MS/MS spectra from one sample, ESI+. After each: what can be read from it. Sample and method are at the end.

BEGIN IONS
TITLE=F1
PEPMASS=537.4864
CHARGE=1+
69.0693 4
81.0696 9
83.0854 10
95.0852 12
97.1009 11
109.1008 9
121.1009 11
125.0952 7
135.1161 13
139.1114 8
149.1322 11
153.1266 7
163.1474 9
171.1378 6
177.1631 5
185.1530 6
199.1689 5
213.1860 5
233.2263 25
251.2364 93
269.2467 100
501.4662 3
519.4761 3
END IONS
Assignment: Ion formula C34H65O4+; adduct and structure open. Likely class: Fatty Acyls. Confidence 1.00. RT 15.6 min.
Peak formulas, by exact mass: 81.0696 = C6H9+; 83.0854 = C6H11+; 95.0852 = C7H11+; 97.1009 = C7H13+; 109.1008 = C8H13+; 121.1009 = C9H13+; 125.0952 = C8H13O+; 135.1161 = C10H15+; 139.1114 = C9H15O+; 149.1322 = C11H17+; 153.1266 = C10H17O+; 163.1474 = C12H19+; 171.1378 = C10H19O2+; 177.1631 = C13H21+; 185.1530 = C11H21O2+; 199.1689 = C12H23O2+; 213.1860 = C13H25O2+; 233.2263 = C17H29+; 251.2364 = C17H31O+; 269.2467 = C17H33O2+

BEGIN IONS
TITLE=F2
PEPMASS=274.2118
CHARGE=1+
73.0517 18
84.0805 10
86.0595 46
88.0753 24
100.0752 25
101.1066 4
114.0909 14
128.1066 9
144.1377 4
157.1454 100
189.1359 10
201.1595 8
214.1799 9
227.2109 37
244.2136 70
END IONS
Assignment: C13H27N3O3, seen as [M+H]+. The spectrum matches Fragin, C(CCCCCC)C(=O)NCC(C(C)C)[N+]([O-])=NO (MSI level 2). Class: Organic nitrogen compounds / Organonitrogen compounds. RT 9.2 min.
Peak formulas, by exact mass: 84.0805 = C5H10N+; 86.0595 = C4H8NO+; 88.0753 = C4H10NO+; 100.0752 = C5H10NO+; 101.1066 = C5H13N2+; 114.0909 = C6H12NO+; 128.1066 = C7H14NO+; 144.1377 = C8H18NO+ (*NC(=O)CCCCCCC); 201.1595 = C10H21N2O2+ (C3H7NO lost); 214.1799 = C12H24NO2+ (CH4N2O lost)

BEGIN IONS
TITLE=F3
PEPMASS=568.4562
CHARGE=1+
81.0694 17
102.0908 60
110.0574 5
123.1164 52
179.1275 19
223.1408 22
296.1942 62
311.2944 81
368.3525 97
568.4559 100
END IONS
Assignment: Likely formula C33H61NO6 ([M+H]+, ion C33H62NO6+). Likely class: Fatty Acyls. Confidence 0.94. RT 15.6 min.
Peak formulas, by exact mass: 81.0694 = C6H9+; 102.0908 = C5H12NO+; 123.1164 = C9H15+; 179.1275 = C8H19O4+; 311.2944 = C20H39O2+; 368.3525 = C23H46NO2+; 568.4559 = C33H62NO6+ (precursor)
Possible structures for C33H61NO6 [M+H]+ (probability): CCCCCCCCCCCCCCCCCC(=O)OCCN1C(C)(C)CC(OC(=O)CCC(=O)O)CC1(C)C (in silico) (22%); not listed (78%)

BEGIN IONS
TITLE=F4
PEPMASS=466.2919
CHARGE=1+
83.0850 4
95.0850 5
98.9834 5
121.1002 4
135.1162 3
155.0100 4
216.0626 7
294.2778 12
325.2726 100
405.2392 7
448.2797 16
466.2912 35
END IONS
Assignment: [M+H]+ of LPE 17:1, C22H44NO7P (rule-based lipid annotation). RT 11.4 min.
Peak formulas, by exact mass: 83.0850 = C6H11+; 95.0850 = C7H11+; 98.9834 = H4O4P+; 294.2778 = C19H36NO+; 325.2726 = C20H37O3+; 405.2392 = C20H38O6P+ (C2H7NO lost); 448.2797 = C22H43NO6P+ (H2O lost); 466.2912 = C22H45NO7P+ (precursor)

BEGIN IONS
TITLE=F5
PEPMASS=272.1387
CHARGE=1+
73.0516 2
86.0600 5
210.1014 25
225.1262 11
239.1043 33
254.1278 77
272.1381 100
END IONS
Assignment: Likely formula C15H17N3O2 ([M+H]+, ion C15H18N3O2+). Confidence 0.94. RT 10.4 min.
Peak formulas, by exact mass: 86.0600 = C4H8NO+; 210.1014 = C13H12N3+ (C2H6O2 lost); 254.1278 = C15H16N3O+ (H2O lost); 272.1381 = C15H18N3O2+ (precursor)

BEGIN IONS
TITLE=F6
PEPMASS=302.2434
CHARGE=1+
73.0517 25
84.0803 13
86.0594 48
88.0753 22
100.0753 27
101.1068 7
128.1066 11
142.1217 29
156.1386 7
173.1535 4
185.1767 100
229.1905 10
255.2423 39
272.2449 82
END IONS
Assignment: Level 3: related to the [M+H]+ ion of Fragin, CCCCCCCC(=O)NCC(C(C)C)[N+]([O-])=NO, with +C2H4 (+28.0313 Da). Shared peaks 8, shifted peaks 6. Likely C15H31N3O3, observed as [M+H]+. Likely change: C2H4 more (chain two carbons longer, or two methyls). The scaffold is a hypothesis. RT 11.2 min.
Peak formulas, by exact mass: 84.0803 = C5H10N+; 86.0594 = C4H8NO+; 88.0753 = C4H10NO+; 100.0753 = C5H10NO+; 101.1068 = C5H13N2+; 128.1066 = C7H14NO+; 142.1217 = C8H16NO+; 156.1386 = C9H18NO+; 173.1535 = C10H21O2+; 229.1905 = C12H25N2O2+ (C3H7NO lost)

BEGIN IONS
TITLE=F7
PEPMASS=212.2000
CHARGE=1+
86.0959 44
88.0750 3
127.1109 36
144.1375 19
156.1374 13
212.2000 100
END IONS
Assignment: Likely formula C13H25NO ([M+H]+, ion C13H26NO+). Confidence 0.94. RT 9.2 min.
Peak formulas, by exact mass: 86.0959 = C5H12N+; 88.0750 = C4H10NO+; 127.1109 = C8H15O+ (C5H11N lost); 144.1375 = C8H18NO+ (C5H8 lost); 156.1374 = C9H18NO+ (C4H8 lost); 212.2000 = C13H26NO+ (precursor)
Possible structures for C13H25NO [M+H]+ (probability): C=CCCCNC(=O)CCCCCCC (in silico) (12%); 1-(2-methylpyrrolidin-1-yl)octan-1-one, CCCCCCCC(=O)N1CCCC1C (4%); not listed (84%)

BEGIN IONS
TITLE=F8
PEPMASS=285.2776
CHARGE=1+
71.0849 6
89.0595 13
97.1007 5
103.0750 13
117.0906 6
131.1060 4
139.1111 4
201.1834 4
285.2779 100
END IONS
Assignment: Likely formula C18H36O2 ([M+H]+, ion C18H37O2+). Likely class: Fatty Acyls. Confidence 0.97. RT 17.4 min.
Peak formulas, by exact mass: 71.0849 = C5H11+; 97.1007 = C7H13+; 103.0750 = C5H11O2+; 117.0906 = C6H13O2+; 131.1060 = C7H15O2+; 139.1111 = C9H15O+; 201.1834 = C12H25O2+ (C6H12 lost); 285.2779 = C18H37O2+ (precursor)
Possible structures for C18H36O2 [M+H]+ (probability): stearic acid, CCCCCCCCCCCCCCCCCC(=O)O (30%); ethyl hexadecanoate, CCCCCCCCCCCCCCCC(=O)OCC (8%); Butyl myristate, CCCCCCCCCCCCCC(=O)OCCCC (3%); not listed (59%)

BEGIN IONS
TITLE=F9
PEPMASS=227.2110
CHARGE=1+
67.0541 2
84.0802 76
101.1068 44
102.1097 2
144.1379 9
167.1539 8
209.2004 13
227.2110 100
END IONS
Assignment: Ion formula C13H27N2O+; adduct and structure open. Confidence 1.00. RT 9.2 min.
Peak formulas, by exact mass: 84.0802 = C5H10N+; 101.1068 = C5H13N2+; 144.1379 = C8H18NO+ (C5H9N lost); 167.1539 = C10H19N2+ (C3H8O lost); 209.2004 = C13H25N2+ (H2O lost); 227.2110 = C13H27N2O+ (precursor)

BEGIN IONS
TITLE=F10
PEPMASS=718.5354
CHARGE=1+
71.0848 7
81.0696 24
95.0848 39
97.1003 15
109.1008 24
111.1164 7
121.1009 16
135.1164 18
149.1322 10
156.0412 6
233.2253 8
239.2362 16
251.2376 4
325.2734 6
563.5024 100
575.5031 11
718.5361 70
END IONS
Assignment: Ion formula C39H77NO8P+; adduct and structure open. Likely class: Glycerophospholipids. Confidence 0.96. RT 18.5 min.
Peak formulas, by exact mass: 71.0848 = C5H11+; 81.0696 = C6H9+; 95.0848 = C7H11+; 97.1003 = C7H13+; 109.1008 = C8H13+; 111.1164 = C8H15+; 121.1009 = C9H13+; 135.1164 = C10H15+; 149.1322 = C11H17+; 156.0412 = C3H11NO4P+; 233.2253 = C17H29+; 239.2362 = C16H31O+; 325.2734 = C20H37O3+; 563.5024 = C36H67O4+; 575.5031 = C37H67O4+; 718.5361 = C39H77NO8P+ (precursor)

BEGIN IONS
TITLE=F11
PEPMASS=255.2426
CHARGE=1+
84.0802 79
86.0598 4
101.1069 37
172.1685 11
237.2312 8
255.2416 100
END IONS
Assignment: Ion formula C15H31N2O+; adduct and structure open. Confidence 0.99. RT 11.2 min.
Peak formulas, by exact mass: 84.0802 = C5H10N+; 86.0598 = C4H8NO+; 101.1069 = C5H13N2+; 172.1685 = C10H22NO+ (C5H9N lost); 237.2312 = C15H29N2+ (H2O lost); 255.2416 = C15H31N2O+ (precursor)

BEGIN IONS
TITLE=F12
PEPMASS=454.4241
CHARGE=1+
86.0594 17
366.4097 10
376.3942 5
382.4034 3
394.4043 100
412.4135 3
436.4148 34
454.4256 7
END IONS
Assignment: Likely formula C28H55NO3 ([M+H]+, ion C28H56NO3+). Confidence 0.87. RT 19.7 min.
Peak formulas, by exact mass: 86.0594 = C4H8NO+; 366.4097 = C25H52N+ (C3H4O3 lost); 376.3942 = C26H50N+ (C2H6O3 lost); 394.4043 = C26H52NO+ (C2H4O2 lost); 436.4148 = C28H54NO2+ (H2O lost); 454.4256 = C28H56NO3+ (precursor)
Possible structures for C28H55NO3 [M+H]+ (probability): CCCCCCCCCCCCCCCCCCCCCCCC(=O)C(CO)NC(C)=O (in silico) (12%); not listed (88%)

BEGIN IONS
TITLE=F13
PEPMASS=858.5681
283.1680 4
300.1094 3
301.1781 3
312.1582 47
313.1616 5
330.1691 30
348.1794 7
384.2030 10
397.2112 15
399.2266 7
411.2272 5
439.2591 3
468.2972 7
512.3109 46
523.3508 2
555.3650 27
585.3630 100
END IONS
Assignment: Unknown. RT 9.3 min.

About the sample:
Sample origin: Burkholderia cenocepacia
Acquired on: impact II
Extract: ethyl acetate liquid-liquid
Dose: 30 uM
Medium: LB
Time: 24 h
Strain: K56-2
Data set: Burkholderia trimethoprim SCFM2vsLB
Tags: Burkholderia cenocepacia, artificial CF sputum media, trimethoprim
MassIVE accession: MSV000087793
